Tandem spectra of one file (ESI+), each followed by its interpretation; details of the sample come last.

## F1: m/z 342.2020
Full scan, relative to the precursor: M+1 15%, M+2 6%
Dominant (>50%): 70.0650 [C4H8N+]
Major (15-50%): 72.0807 [C4H10N+] 86.0963 [C5H12N+] 127.0861 [C6H11N2O+]
Minor (4-15%): 187.1084 [C8H15N2O3+] 84.0446 [C4H6NO+] 155.0816 [C7H11N2O2+] 87.0998 73.0840 183.1132 [C9H15N2O2+] 254.1514 184.1165 132.1012 [C6H14NO2+] 272.1589 55.0542 [C4H7+]
Trace (<4%): 141.1028
Result: C16H28N3O5+; most likely C16H27N3O5 as [M+H]+. No structure assigned. Eluted at 375 s. CE 50.

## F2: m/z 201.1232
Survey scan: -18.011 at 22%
Dominant (>50%): 72.0807 [C4H10N+]
Major (15-50%): 138.0911 [C8H12NO+ loss of CH5NO2] 156.1017 [C8H14NO2+ loss of CH3NO] 84.0445 [C4H6NO+] 55.0542 [C4H7+] 110.0965 [C7H12N+ loss of C2H5NO3] 74.0599 [C3H8NO+] 102.0548 [C4H8NO2+ loss of C5H9NO]
Minor (4-15%): 183.0946 56.0495 [C3H6N+] 183.1134 [C9H15N2O2+ loss of H2O] 70.0653 [C4H8N+] 68.0497 [C4H6N+] 86.0963 [C5H12N+] 155.1189 83.8880
Result: Composition C9H17N2O3+; not identified further. Likely class: Carboxylic acids and derivatives. Eluted at 375 s. CE 50.

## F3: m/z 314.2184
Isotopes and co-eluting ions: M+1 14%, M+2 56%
Dominant (>50%): 70.0650 [C4H8N+] 112.1119 [C7H14N+]
Major (15-50%): 314.2191 [C14H28N5O3+ (precursor)] 86.0962 [C5H12N+] 56.0496 [C3H6N+] 69.0700 [C5H9+] 98.0966 [C6H12N+]
Minor (4-15%): 141.1022 [C7H13N2O+] 158.0927 [C6H12N3O2+] 175.1191 [C6H15N4O2+] 60.0557 116.0705 [C5H10NO2+] 72.0806 [C4H10N+] 142.0865 [C7H12NO2+] 297.1934 84.0808 [C5H10N+]
Result: C14H28N5O3+; most likely C14H27N5O3 as [M+H]+. No structure assigned. Likely class: Carboxylic acids and derivatives. Eluted at 375 s. CE 50.

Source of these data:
Instrument: Thermo Orbitrap Exploris 240
Run type: pooled QC
Sample metadata: material: Bacterial cells
Data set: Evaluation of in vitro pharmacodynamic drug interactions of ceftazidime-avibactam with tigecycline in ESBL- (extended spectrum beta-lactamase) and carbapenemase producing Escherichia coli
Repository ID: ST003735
